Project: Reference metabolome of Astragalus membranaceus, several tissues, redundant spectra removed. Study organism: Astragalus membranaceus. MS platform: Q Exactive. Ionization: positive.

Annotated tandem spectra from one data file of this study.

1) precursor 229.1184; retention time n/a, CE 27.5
{"ms2": {"69.0707": [613, "C5H9+"],"70.0660": [173, "C4H8N+"],"72.0815": [54, "C4H10N+"],"84.0814": [55, "C5H10N+"],"85.0404": [229, "C3H5N2O+"],"86.0972": [426, "C5H12N+"],"98.0242": [224, "C4H4NO2+"],"110.0241": [786, "C5H4NO2+"],"113.1077": [470, "C6H13N2+"],"115.0505": [43, "C4H7N2O2+"],"116.0710": [241, "C5H10NO2+"],"124.0396": [140, "C6H6NO2+"],"141.1024": [999, "C7H13N2O+ loss of C3H4O3"],"142.0866": [54, "C7H12NO2+ loss of C3H5NO2"],"155.1180": [54, "C8H15N2O+ loss of C2H2O3"],"163.9772": 55,"166.0863": [821, "C9H12NO2+ loss of CH5NO2"],"169.0974": [61, "C8H13N2O2+ loss of C2H4O2"],"183.1129": [73, "C9H15N2O2+ loss of CH2O2"],"187.1080": [235, "C8H15N2O3+ loss of C2H2O"],"205.9877": 157,"212.0916": [260, "C10H14NO4+ loss of NH3"]}}
Assignment: Composition C10H17N2O4+; not identified further. Likely class: Carboxylic acids and derivatives. Confidence 1.00.
Candidates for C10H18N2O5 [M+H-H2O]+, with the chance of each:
  Asp-Ile, CCC(C)C(NC(=O)C(N)CC(=O)O)C(=O)O (0.25)
  aspartylleucine, CC(C)CC(NC(=O)C(N)CC(=O)O)C(=O)O (0.03)
  other (0.72)

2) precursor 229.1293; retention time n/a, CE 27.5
{"ms2": {"56.0503": [106, "C3H6N+"],"68.0502": 33,"69.0456": [142, "C3H5N2+"],"70.0659": [221, "C4H8N+"],"72.0450": [59, "C3H6NO+"],"72.0815": [55, "C4H10N+"],"74.0244": 34,"74.0607": [125, "C3H8NO+"],"84.0815": 33,"86.0607": [110, "C4H8NO+"],"96.0560": [167, "C4H6N3+"],"102.0554": [75, "C4H8NO2+"],"110.0716": [140, "C5H8N3+"],"111.0794": 31,"116.0820": [219, "C4H10N3O+"],"128.0820": [999, "C5H10N3O+"],"142.0863": [91, "C7H12NO2+ loss of C2H5N3O"],"197.1031": [58, "C8H13N4O2+ loss of CH4O"],"212.1030": [99, "C9H14N3O3+ loss of NH3"],"229.1296": [804, "C9H17N4O3+ (precursor)"]}}
Assignment: Composition C9H17N4O3+; not identified further. Confidence 0.99.

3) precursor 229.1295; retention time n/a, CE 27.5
{"ms2": {"56.0504": [346, "C3H6N+"],"68.0503": [55, "C4H6N+"],"69.0456": [202, "C3H5N2+"],"70.0659": [192, "C4H8N+"],"72.0452": [67, "C3H6NO+"],"74.0245": [63, "C2H4NO2+"],"74.0609": [176, "C3H8NO+"],"84.0814": [105, "C5H10N+"],"86.0606": [101, "C4H8NO+"],"96.0562": [172, "C4H6N3+"],"102.0555": [151, "C4H8NO2+"],"110.0717": [153, "C5H8N3+"],"111.0791": 34,"116.0822": [348, "C4H10N3O+"],"128.0820": [999, "C5H10N3O+"],"186.1127": 59,"212.0671": 53,"212.1031": [150, "C9H14N3O3+ loss of NH3"],"229.1297": [721, "C9H17N4O3+ (precursor)"]}}
Assignment: Composition C9H17N4O3+; not identified further. Likely class: Carboxylic acids and derivatives. Confidence 0.99.

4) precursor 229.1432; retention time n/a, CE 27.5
{"ms2": {"55.0551": [43, "C4H7+"],"57.0344": [177, "C3H5O+"],"59.0500": [54, "C3H7O+"],"67.0551": [792, "C5H7+"],"81.0707": [96, "C6H9+"],"83.0862": [77, "C6H11+"],"91.0547": [65, "C7H7+"],"95.0858": [50, "C7H11+"],"109.1016": [999, "C8H13+"],"111.0808": [61, "C7H11O+"],"119.0857": [55, "C9H11+"],"155.1068": [96, "C9H15O2+ loss of C3H6O2"],"173.1174": [174, "C9H17O3+ loss of C3H4O"],"229.1435": [424, "C12H21O4+ (precursor)"]}}
Assignment: C12H21O4+; most likely C12H20O4 as [M+H]+. No structure assigned. Confidence 0.96.

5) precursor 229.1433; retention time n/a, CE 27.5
{"ms2": {"55.0550": [53, "C4H7+"],"57.0344": [198, "C3H5O+"],"59.0498": [48, "C3H7O+"],"67.0551": [861, "C5H7+"],"71.0498": 35,"81.0707": [119, "C6H9+"],"83.0862": [71, "C6H11+"],"91.0546": [55, "C7H7+"],"93.0702": 39,"95.0861": [77, "C7H11+"],"109.1015": [999, "C8H13+"],"111.0804": [47, "C7H11O+"],"119.0857": [87, "C9H11+"],"137.0960": [55, "C9H13O+ loss of C3H8O3"],"155.1069": [67, "C9H15O2+ loss of C3H6O2"],"159.1170": 39,"173.1175": [221, "C9H17O3+ loss of C3H4O"],"229.1427": [440, "C12H21O4+ (precursor)"]}}
Assignment: C12H21O4+; most likely C12H20O4 as [M+H]+. No structure assigned. Confidence 0.95.

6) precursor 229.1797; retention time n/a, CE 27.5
{"ms2": {"55.0551": [52, "C4H7+"],"67.0551": [56, "C5H7+"],"71.0501": [40, "C4H7O+"],"81.0707": [71, "C6H9+"],"83.0863": [58, "C6H11+"],"93.0704": [90, "C7H9+"],"95.0497": [101, "C6H7O+"],"95.0861": [238, "C7H11+"],"99.0445": [117, "C5H7O2+"],"99.0809": [999, "C6H11O+"],"107.0861": [91, "C8H11+"],"109.1016": [458, "C8H13+"],"119.0860": [60, "C9H11+"],"133.1013": [56, "C10H13+ loss of C3H12O3"],"135.1170": [183, "C10H15+ loss of C3H10O3"],"137.0962": 135,"153.1270": [72, "C10H17O+ loss of C3H8O2"],"155.1066": [213, "C9H15O2+ loss of C4H10O"],"175.1480": [59, "C13H19+ loss of 3 H2O"],"193.1589": [92, "C13H21O+ loss of 2 H2O"],"211.1693": [272, "C13H23O2+ loss of H2O"],"229.1796": [49, "C13H25O3+ (precursor)"]}}
Assignment: C13H25O3+; most likely C13H24O3 as [M+H]+. No structure assigned. Confidence 0.97.

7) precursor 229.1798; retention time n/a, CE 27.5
{"ms2": {"67.0552": [115, "C5H7+"],"69.0707": [105, "C5H9+"],"81.0707": [141, "C6H9+"],"83.0862": [229, "C6H11+"],"93.0703": [185, "C7H9+"],"95.0496": [187, "C6H7O+"],"95.0860": [430, "C7H11+"],"99.0446": [92, "C5H7O2+"],"99.0809": [999, "C6H11O+"],"107.0860": [226, "C8H11+"],"109.1016": [597, "C8H13+"],"119.0857": [168, "C9H11+"],"127.1118": [115, "C8H15O+"],"133.1015": [92, "C10H13+ loss of C3H12O3"],"135.1169": [599, "C10H15+ loss of C3H10O3"],"137.0962": 210,"153.1275": [322, "C10H17O+ loss of C3H8O2"],"155.1065": [349, "C9H15O2+ loss of C4H10O"],"175.1481": [153, "C13H19+ loss of 3 H2O"],"183.0916": 762,"193.1579": 148,"211.1691": [470, "C13H23O2+ loss of H2O"]}}
Assignment: C13H25O3+; most likely C13H24O3 as [M+H]+. No structure assigned. Confidence 0.95.

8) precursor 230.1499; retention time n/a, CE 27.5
{"ms2": {"56.0504": [63, "C3H6N+"],"57.0345": [86, "C3H5O+"],"60.0565": 107,"67.0550": [41, "C5H7+"],"71.0863": 34,"86.0608": 36,"96.0562": [53, "C4H6N3+"],"99.0808": 34,"100.0511": 33,"111.0557": [51, "C5H7N2O+"],"138.0661": 87,"142.1228": [74, "C8H16NO+ loss of C2H4N2O2"],"152.1071": 36,"156.1013": [60, "C8H14NO2+ loss of C2H6N2O"],"166.1341": [127, "C9H16N3+ loss of CH2O2 + H2O"],"170.1175": [590, "C9H16NO2+ loss of CH4N2O"],"180.1131": [87, "C9H14N3O+ loss of CH6O2"],"184.1695": 224,"194.1288": [999, "C10H16N3O+ loss of 2 H2O"],"198.1234": [66, "C9H16N3O2+ loss of CH4O"],"212.1394": [553, "C10H18N3O2+ loss of H2O"],"230.1498": [207, "C10H20N3O3+ (precursor)"]}}
Assignment: C10H20N3O3+; most likely C10H19N3O3 as [M+H]+. No structure assigned. Confidence 0.72.

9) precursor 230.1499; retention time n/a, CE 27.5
{"ms2": {"60.0566": 999,"69.0707": [64, "C5H9+"],"70.0660": [173, "C4H8N+"],"112.0875": [85, "C5H10N3+"],"130.0977": 31,"168.1128": [43, "C8H14N3O+ loss of C2H6O2"],"170.1176": [52, "C9H16NO2+ loss of CH4N2O"],"180.1494": 66,"198.1598": 68,"212.1398": [113, "C10H18N3O2+ loss of H2O"],"212.1754": 90,"230.1502": [343, "C10H20N3O3+ (precursor)"]}}
Assignment: C10H20N3O3+; most likely C10H19N3O3 as [M+H]+. No structure assigned. Confidence 0.72.

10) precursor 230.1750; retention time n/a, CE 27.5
{"ms2": {"57.0345": [67, "C3H5O+"],"67.0551": [109, "C5H7+"],"69.0708": [35, "C5H9+"],"70.0659": [44, "C4H8N+"],"71.0498": 22,"81.0707": [29, "C6H9+"],"83.0862": [33, "C6H11+"],"86.0607": [679, "C4H8NO+"],"87.0447": [559, "C4H7O2+"],"98.0605": [128, "C5H8NO+"],"104.0711": 21,"109.1016": [249, "C8H13+"],"116.0710": [42, "C5H10NO2+"],"126.0913": [31, "C7H12NO+"],"126.1279": [138, "C8H16N+"],"138.0916": 39,"144.1383": [197, "C8H18NO+ loss of C4H6O2"],"156.1022": 24,"194.1538": 21,"212.1406": 33,"212.1644": [456, "C12H22NO2+ loss of H2O"],"230.1750": [999, "C12H24NO3+ (precursor)"]}}
Assignment: C12H24NO3+; most likely C12H23NO3 as [M+H]+. No structure assigned. Confidence 0.89.

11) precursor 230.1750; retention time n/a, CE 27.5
{"ms2": {"72.0816": [87, "C4H10N+"],"166.1590": [127, "C11H20N+ loss of CH2O2 + H2O"],"184.1696": [999, "C11H22NO+ loss of CH2O2"],"230.1749": [91, "C12H24NO3+ (precursor)"]}}
Assignment: C12H24NO3+; most likely C12H23NO3 as [M+H]+. No structure assigned. Confidence 0.99.

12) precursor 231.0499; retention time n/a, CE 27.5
{"ms2": {"53.0396": [116, "C4H5+"],"57.0344": [44, "C3H5O+"],"69.0343": [999, "C4H5O+"],"69.0708": [67, "C5H9+"],"71.0500": [108, "C4H7O+"],"72.0816": 163,"81.0343": [559, "C5H5O+"],"85.0291": [674, "C4H5O2+"],"86.0971": 62,"87.0083": [390, "C3H3O3+"],"97.0290": [844, "C5H5O2+"],"99.0447": [220, "C5H7O2+"],"105.0189": [88, "C3H5O4+"],"109.0289": [236, "C6H5O2+"],"127.0391": [399, "C6H7O3+"],"145.0495": [51, "C6H9O4+ loss of C3H2O3"],"153.0743": 63,"231.0497": [92, "C9H11O7+ (precursor)"]}}
Assignment: Composition C9H11O7+; not identified further. Confidence 0.99.
Candidates, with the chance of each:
  O=C(O)CC(=O)OCC1OC(O)C(O)C(O)C1O as [M+H-2H2O]+ (0.44)
  O=C1CC(=O)OC2C(O)C(O)OC(CO1)C2O as [M+H-H2O]+ (0.05)
  other (0.51)

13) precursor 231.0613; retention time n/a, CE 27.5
{"ms2": {"58.0297": [40, "C2H4NO+"],"69.0343": [52, "C4H5O+"],"84.0451": [365, "C4H6NO+"],"85.0291": [40, "C4H5O2+"],"94.0293": [107, "C5H4NO+"],"112.0396": 32,"144.0656": [999, "C6H10NO3+ loss of C2HNO3"],"155.0450": [106, "C6H7N2O3+ loss of C2H4O3"],"188.0553": [46, "C7H10NO5+ loss of HNCO"],"199.0350": [215, "C7H7N2O5+ loss of CH4O"],"231.0610": [281, "C8H11N2O6+ (precursor)"]}}
Assignment: C8H11N2O6+; most likely C8H10N2O6 as [M+H]+. No structure assigned. Confidence 0.72.

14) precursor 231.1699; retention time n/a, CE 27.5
{"ms2": {"55.0552": [359, "C4H7+"],"57.0708": [265, "C4H9+"],"67.0551": [87, "C5H7+"],"69.0343": [143, "C4H5O+"],"69.0707": [480, "C5H9+"],"71.0862": [81, "C5H11+"],"72.0452": [81, "C3H6NO+"],"81.0342": [86, "C5H5O+"],"81.0707": [94, "C6H9+"],"83.0863": [999, "C6H11+"],"85.0291": [70, "C4H5O2+"],"86.0607": [52, "C4H8NO+"],"93.0704": [79, "C7H9+"],"95.0859": [109, "C7H11+"],"97.1017": [391, "C7H13+"],"107.0859": [77, "C8H11+"],"121.1015": [62, "C9H13+"],"127.0390": [78, "C6H7O3+"],"149.1325": 87,"213.1638": 61,"214.1441": [168, "C11H20NO3+ loss of NH3"],"231.1717": [497, "C11H23N2O3+ (precursor)"]}}
Assignment: Composition C11H23N2O3+; not identified further. Confidence 0.97.

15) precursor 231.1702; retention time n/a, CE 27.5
{"ms2": {"55.0552": [86, "C4H7+"],"72.0816": [999, "C4H10N+"],"86.0971": [620, "C5H12N+"],"132.1021": [60, "C6H14NO2+ loss of C5H9NO"],"185.1650": [32, "C10H21N2O+ loss of CH2O2"],"231.1705": [76, "C11H23N2O3+ (precursor)"]}}
Assignment: [M+H]+ of ValylIsoleucine (C11H22N2O3); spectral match. OC(=O)C(NC(=O)C(N)C(C)C)C(C)CC Regioisomers cannot be ruled out by MS2.

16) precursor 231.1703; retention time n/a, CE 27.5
{"ms2": {"55.0552": [61, "C4H7+"],"72.0816": [999, "C4H10N+"],"86.0971": [57, "C5H12N+"],"132.1021": [41, "C6H14NO2+ loss of C5H9NO"],"231.1708": [37, "C11H23N2O3+ (precursor)"]}}
Assignment: C11H23N2O3+; most likely C11H22N2O3 as [M+H]+. No structure assigned. Confidence 1.00.
Candidates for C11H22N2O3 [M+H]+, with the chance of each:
  Valylleucine, CC(C)CC(NC(=O)C(N)C(C)C)C(=O)O (0.08)
  ValylIsoleucine, CCC(C)C(NC(=O)C(N)C(C)C)C(=O)O (0.05)
  other (0.87)

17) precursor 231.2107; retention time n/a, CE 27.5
{"ms2": {"55.0551": [53, "C4H7+"],"67.0551": [182, "C5H7+"],"69.0706": [88, "C5H9+"],"79.0550": [147, "C6H7+"],"81.0707": [188, "C6H9+"],"83.0861": [66, "C6H11+"],"91.0549": [181, "C7H7+"],"93.0705": [255, "C7H9+"],"95.0861": [204, "C7H11+"],"105.0704": [218, "C8H9+"],"107.0859": [123, "C8H11+"],"109.1015": [99, "C8H13+"],"119.0857": [208, "C9H11+"],"121.1016": [136, "C9H13+"],"133.1013": [283, "C10H13+ loss of C7H14"],"135.1169": [147, "C10H15+ loss of C7H12"],"147.1169": [255, "C11H15+ loss of C6H12"],"149.1328": [136, "C11H17+ loss of C6H10"],"161.1329": [215, "C12H17+ loss of C5H10"],"175.1485": [145, "C13H19+ loss of C4H8"],"189.1640": [28, "C14H21+ loss of C3H6"],"231.2108": [999, "C17H27+ (precursor)"]}}
Assignment: Composition C17H27+; not identified further. Confidence 1.00.

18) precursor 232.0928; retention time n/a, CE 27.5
{"ms2": {"60.0454": [233, "C2H6NO+"],"60.0566": 121,"70.0660": [92, "C4H8N+"],"72.0816": [123, "C4H10N+"],"87.0561": [43, "C3H7N2O+"],"88.0399": [52, "C3H6NO2+"],"98.0355": [52, "C3H4N3O+"],"101.0174": 144,"102.0555": [999, "C4H8NO2+"],"112.0512": [44, "C4H6N3O+"],"113.9643": 51,"116.0353": [42, "C4H6NO3+"],"129.1024": [48, "C6H13N2O+"],"140.0456": [41, "C5H6N3O2+ loss of C3H8O3"],"144.0767": [80, "C5H10N3O2+ loss of C3H4O3"],"145.0610": [223, "C5H9N2O3+ loss of C3H5NO2"],"148.0606": [258, "C5H10NO4+ loss of C3H4N2O"],"152.0709": 79,"158.0563": [101, "C5H8N3O3+ loss of C3H6O2"],"172.0719": [98, "C6H10N3O3+ loss of C2H4O2"],"190.0823": [805, "C6H12N3O4+ loss of C2H2O"],"232.0935": [683, "C8H14N3O5+ (precursor)"]}}
Assignment: C8H14N3O5+; most likely C8H13N3O5 as [M+H]+. No structure assigned. Confidence 0.73.
Candidates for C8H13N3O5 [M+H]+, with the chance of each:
  2-amino-4-[(3R)-2-diazo-3-hydroxybutanoyl]oxybutanoic acid, CC(O)C(=[N+]=[N-])C(=O)OCCC(N)C(=O)O (0.14)
  other (0.86)

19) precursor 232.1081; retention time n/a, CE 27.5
{"ms2": {"72.0817": [36, "C4H10N+"],"73.0849": 16,"79.0548": [38, "C6H7+"],"84.0564": [466, "C3H6N3+"],"103.0547": [192, "C8H7+"],"105.0703": [19, "C8H9+"],"107.0496": [151, "C7H7O+"],"131.0493": [171, "C9H7O+"],"171.0913": 17,"186.1024": [54, "C11H12N3+ loss of CH2O2"],"196.1334": 16,"214.0979": [32, "C12H12N3O+ loss of H2O"],"232.1080": [999, "C12H14N3O2+ (precursor)"]}}
Assignment: C12H14N3O2+; most likely C12H13N3O2 as [M+H]+. No structure assigned. Confidence 0.97.

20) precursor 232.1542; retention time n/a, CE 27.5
{"ms2": {"55.0551": [50, "C4H7+"],"67.0551": [308, "C5H7+"],"69.0708": 37,"71.0500": [148, "C4H7O+"],"81.0706": [658, "C6H9+"],"83.0862": 31,"85.0655": [281, "C5H9O+"],"91.0548": [91, "C7H7+"],"93.0705": 32,"107.0859": [44, "C8H11+"],"109.1015": [111, "C8H13+"],"123.1171": [287, "C9H15+"],"133.1014": [246, "C10H13+ loss of CH9NO4"],"151.1119": [157, "C10H15O+ loss of CH7NO3"],"169.1223": [262, "C10H17O2+ loss of CH5NO2"],"186.0747": 82,"186.1490": [438, "C10H20NO2+ loss of CH2O2"],"187.1330": [999, "C10H19O3+ loss of CH3NO"],"232.1540": [61, "C11H22NO4+ (precursor)"]}}
Assignment: Composition C11H22NO4+; not identified further. Confidence 0.99.

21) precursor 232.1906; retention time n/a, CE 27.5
{"ms2": {"55.0551": [72, "C4H7+"],"67.0551": [68, "C5H7+"],"69.0707": [143, "C5H9+"],"81.0707": [223, "C6H9+"],"83.0862": [110, "C6H11+"],"95.0861": [292, "C7H11+"],"97.0653": [68, "C6H9O+"],"97.1017": 52,"105.0703": 46,"109.1016": [42, "C8H13+"],"119.0857": 96,"123.0805": [42, "C8H11O+"],"133.1013": 70,"137.1326": 67,"161.1325": 232,"179.1432": [98, "C12H19O+ loss of 2 H2O + NH3"],"196.1699": [176, "C12H22NO+ loss of 2 H2O"],"197.1534": [49, "C12H21O2+ loss of H2O + NH3"],"214.1802": [999, "C12H24NO2+ loss of H2O"],"232.1908": [427, "C12H26NO3+ (precursor)"]}}
Assignment: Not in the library, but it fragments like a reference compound (CCCC(C)CC(CN)CC(=O)O) offset by +44.0262 = +C2H4O. So [M+H]+ of C12H25NO3. The formula is firmer than the structure.

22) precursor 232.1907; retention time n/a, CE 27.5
{"ms2": {"55.0552": [66, "C4H7+"],"67.0551": [62, "C5H7+"],"69.0707": [135, "C5H9+"],"81.0706": [242, "C6H9+"],"83.0863": [166, "C6H11+"],"91.0546": 38,"93.0703": [42, "C7H9+"],"95.0861": [292, "C7H11+"],"97.0654": [73, "C6H9O+"],"97.1017": [76, "C7H13+"],"99.0808": 38,"105.0703": [47, "C8H9+"],"119.0858": [85, "C9H11+"],"123.0808": [40, "C8H11O+"],"133.1012": [75, "C10H13+ loss of C2H13NO3"],"135.1168": [64, "C10H15+ loss of C2H11NO3"],"137.1325": [75, "C10H17+ loss of C2H9NO3"],"161.1324": [249, "C12H17+ loss of H9NO3"],"179.1427": [100, "C12H19O+ loss of 2 H2O + NH3"],"196.1700": [188, "C12H22NO+ loss of 2 H2O"],"214.1802": [999, "C12H24NO2+ loss of H2O"],"232.1907": [472, "C12H26NO3+ (precursor)"]}}
Assignment: Composition C12H26NO3+; not identified further. Confidence 0.97.

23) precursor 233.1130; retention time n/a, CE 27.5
{"ms2": {"56.0505": 32,"74.0608": [129, "C3H8NO+"],"98.0605": [378, "C5H8NO+"],"102.0555": [241, "C4H8NO2+"],"120.0658": [89, "C4H10NO3+"],"144.0656": [999, "C6H10NO3+ loss of C3H7NO2"]}}
Assignment: Composition C9H17N2O5+; not identified further. Likely class: Carboxylic acids and derivatives. Confidence 0.98.

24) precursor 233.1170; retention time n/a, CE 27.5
{"ms2": {"91.0547": [220, "C7H7+"],"93.0704": [201, "C7H9+"],"99.0447": 257,"105.0704": [323, "C8H9+"],"107.0496": [165, "C7H7O+"],"119.0493": [269, "C8H7O+"],"119.0859": [144, "C9H11+"],"121.0651": [185, "C8H9O+"],"131.0856": [166, "C10H11+"],"133.1012": [206, "C10H13+"],"143.0859": [133, "C11H11+ loss of C3H6O3"],"145.0649": [138, "C10H9O+ loss of C4H8O2"],"145.1013": [909, "C11H13+ loss of C3H4O3"],"159.0804": [162, "C11H11O+ loss of C3H6O2"],"159.1169": [570, "C12H15+ loss of C2H2O3"],"163.1117": 519,"169.1009": [199, "C13H13+ loss of CH2O2 + H2O"],"173.0963": [964, "C12H13O+ loss of C2H4O2"],"187.1118": [999, "C13H15O+ loss of CH2O2"],"205.1226": [147, "C13H17O2+ loss of CO"],"215.1065": [499, "C14H15O2+ loss of H2O"],"233.1161": [450, "C14H17O3+ (precursor)"]}}
Assignment: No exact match. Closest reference: parthenolide, C=C1C(=O)OC2C1CCC(C)=CCCC1(C)OC21 ([M+H-H2O]+ 231.1380), shifted by +1.9793 (+O -CH2). That gives C14H17O3+. Treat the relationship as a lead only.

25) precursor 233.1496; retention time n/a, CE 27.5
{"ms2": {"60.0453": [449, "C2H6NO+"],"70.0295": 35,"74.0608": 31,"86.0971": [999, "C5H12N+"],"87.0559": [43, "C3H7N2O+"],"146.1177": [874, "C7H16NO2+ loss of C3H5NO2"],"157.1419": 31,"173.1285": [309, "C8H17N2O2+ loss of C2H4O2"],"233.1490": [118, "C10H21N2O4+ (precursor)"]}}
Assignment: C10H21N2O4+; most likely C10H20N2O4 as [M+H]+. No structure assigned. Confidence 1.00.
Candidates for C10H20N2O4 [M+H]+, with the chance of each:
  CCC(C)C(NC(=O)C(N)CO)C(=O)OC (in silico) (0.12)
  other (0.88)
